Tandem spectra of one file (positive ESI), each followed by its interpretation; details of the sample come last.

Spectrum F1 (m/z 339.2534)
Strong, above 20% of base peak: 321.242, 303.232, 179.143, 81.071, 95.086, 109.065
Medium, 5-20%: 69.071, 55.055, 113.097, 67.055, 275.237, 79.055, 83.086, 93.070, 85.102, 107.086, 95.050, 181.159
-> Likely formula C20H34O4 ([M+H]+, ion C20H35O4+). Confidence 0.86. Collision energy 27.5.
Annotated peaks: 321.242 = C20H33O3+ loss of H2O; 303.232 = C20H31O2+ loss of 2 H2O; 275.237 = C19H31O+ loss of CH2O2 + H2O; 181.159 = C12H21O+; 179.143 = C12H19O+; 113.097 = C7H13O+; 109.065 = C7H9O+; 107.086 = C8H11+; 95.086 = C7H11+; 95.050 = C6H7O+; 93.070 = C7H9+; 85.102 = C6H13+; 83.086 = C6H11+; 81.071 = C6H9+; 79.055 = C6H7+; 69.071 = C5H9+; 67.055 = C5H7+; 55.055 = C4H7+

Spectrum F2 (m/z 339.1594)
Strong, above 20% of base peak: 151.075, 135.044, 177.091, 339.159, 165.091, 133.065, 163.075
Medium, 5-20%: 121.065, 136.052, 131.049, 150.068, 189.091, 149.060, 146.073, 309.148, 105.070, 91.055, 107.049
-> Composition C21H23O4+; not identified further. Confidence 0.99. Collision energy 27.5.
Annotated peaks: 339.159 = precursor; 189.091 = C12H13O2+; 177.091 = C11H13O2+; 165.091 = C10H13O2+; 163.075 = C10H11O2+; 151.075 = C9H11O2+; 150.068 = C9H10O2+•; 149.060 = C9H9O2+; 146.073 = C10H10O+•; 136.052 = C8H8O2+•; 135.044 = C8H7O2+; 133.065 = C9H9O+; 131.049 = C9H7O+; 121.065 = C8H9O+; 107.049 = C7H7O+; 105.070 = C8H9+; 91.055 = C7H7+

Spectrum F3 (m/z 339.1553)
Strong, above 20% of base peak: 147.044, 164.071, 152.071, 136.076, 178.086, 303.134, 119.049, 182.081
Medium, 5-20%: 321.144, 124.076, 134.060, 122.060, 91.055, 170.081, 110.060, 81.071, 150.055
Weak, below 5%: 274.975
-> Best ion formula, uncertain: C16H23N2O6+. Confidence 0.55. Collision energy 27.5.
Annotated peaks: 321.144 = C16H21N2O5+ loss of H2O; 303.134 = C16H19N2O4+ loss of 2 H2O; 182.081 = C9H12NO3+; 178.086 = C10H12NO2+; 170.081 = C8H12NO3+; 164.071 = C9H10NO2+; 152.071 = C8H10NO2+; 150.055 = C8H8NO2+; 147.044 = C9H7O2+; 136.076 = C8H10NO+; 134.060 = C8H8NO+; 124.076 = C7H10NO+; 122.060 = C7H8NO+; 119.049 = C8H7O+; 110.060 = C6H8NO+; 91.055 = C7H7+; 81.071 = C6H9+

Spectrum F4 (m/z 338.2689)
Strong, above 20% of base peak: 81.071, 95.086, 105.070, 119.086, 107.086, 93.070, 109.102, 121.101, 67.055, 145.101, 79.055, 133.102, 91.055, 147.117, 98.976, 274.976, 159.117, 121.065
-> Likely formula C20H32O3 ([M+NH4]+, ion C20H36NO3+). Confidence 0.95. Collision energy 27.5.
Annotated peaks: 159.117 = C12H15+; 147.117 = C11H15+; 145.101 = C11H13+; 133.102 = C10H13+; 121.101 = C9H13+; 121.065 = C8H9O+; 119.086 = C9H11+; 109.102 = C8H13+; 107.086 = C8H11+; 105.070 = C8H9+; 95.086 = C7H11+; 93.070 = C7H9+; 91.055 = C7H7+; 81.071 = C6H9+; 79.055 = C6H7+; 67.055 = C5H7+

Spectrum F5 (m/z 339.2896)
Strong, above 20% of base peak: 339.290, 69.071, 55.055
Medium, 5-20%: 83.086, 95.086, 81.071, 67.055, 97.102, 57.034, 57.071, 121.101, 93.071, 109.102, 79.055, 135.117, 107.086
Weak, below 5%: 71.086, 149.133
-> Likely formula C21H40O4 ([M+H-H2O]+, ion C21H39O3+). Likely class: Glycerolipids. Confidence 0.98. Collision energy 27.5.
Annotated peaks: 339.290 = precursor; 149.133 = C11H17+; 135.117 = C10H15+; 121.101 = C9H13+; 109.102 = C8H13+; 107.086 = C8H11+; 97.102 = C7H13+; 95.086 = C7H11+; 93.071 = C7H9+; 83.086 = C6H11+; 81.071 = C6H9+; 79.055 = C6H7+; 71.086 = C5H11+; 69.071 = C5H9+; 67.055 = C5H7+; 57.071 = C4H9+; 57.034 = C3H5O+; 55.055 = C4H7+

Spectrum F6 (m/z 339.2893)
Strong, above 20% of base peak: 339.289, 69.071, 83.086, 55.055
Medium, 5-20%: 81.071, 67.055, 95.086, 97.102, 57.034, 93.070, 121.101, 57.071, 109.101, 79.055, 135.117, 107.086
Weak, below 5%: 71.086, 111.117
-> Likely formula C21H40O4 ([M+H-H2O]+, ion C21H39O3+). Likely class: Glycerolipids. Confidence 0.98. Collision energy 27.5.
Annotated peaks: 339.289 = precursor; 135.117 = C10H15+; 121.101 = C9H13+; 111.117 = C8H15+; 109.101 = C8H13+; 107.086 = C8H11+; 97.102 = C7H13+; 95.086 = C7H11+; 93.070 = C7H9+; 83.086 = C6H11+; 81.071 = C6H9+; 79.055 = C6H7+; 71.086 = C5H11+; 69.071 = C5H9+; 67.055 = C5H7+; 57.071 = C4H9+; 57.034 = C3H5O+; 55.055 = C4H7+

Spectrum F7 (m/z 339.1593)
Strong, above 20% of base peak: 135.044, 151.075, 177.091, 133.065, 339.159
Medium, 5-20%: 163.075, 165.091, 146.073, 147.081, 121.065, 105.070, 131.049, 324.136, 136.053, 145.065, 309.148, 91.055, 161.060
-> Composition C21H23O4+; not identified further. Confidence 0.99. Collision energy 27.5.
Annotated peaks: 339.159 = precursor; 324.136 = C20H20O4+•; 309.148 = C20H21O3+ loss of CH2O; 177.091 = C11H13O2+; 165.091 = C10H13O2+; 163.075 = C10H11O2+; 161.060 = C10H9O2+; 151.075 = C9H11O2+; 147.081 = C10H11O+; 146.073 = C10H10O+•; 145.065 = C10H9O+; 135.044 = C8H7O2+; 133.065 = C9H9O+; 131.049 = C9H7O+; 121.065 = C8H9O+; 105.070 = C8H9+; 91.055 = C7H7+

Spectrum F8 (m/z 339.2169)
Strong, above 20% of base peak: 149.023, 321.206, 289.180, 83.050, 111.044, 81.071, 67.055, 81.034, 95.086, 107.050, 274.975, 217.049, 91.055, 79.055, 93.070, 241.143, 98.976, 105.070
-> Composition C19H31O5+; not identified further. Confidence 1.00. Collision energy 27.5.
Annotated peaks: 321.206 = C19H29O4+ loss of H2O; 289.180 = C18H25O3+ loss of CH6O2; 241.143 = C13H21O4+ loss of C6H10O; 149.023 = C8H5O3+; 111.044 = C6H7O2+; 107.050 = C7H7O+; 105.070 = C8H9+; 95.086 = C7H11+; 93.070 = C7H9+; 91.055 = C7H7+; 83.050 = C5H7O+; 81.071 = C6H9+; 81.034 = C5H5O+; 79.055 = C6H7+; 67.055 = C5H7+

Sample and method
Organism listed for the study: Rostellularia procumbens
MS platform: Q Exactive
Data set: Reference metabolome of Rostellularia procumbens, several tissues, redundant spectra removed
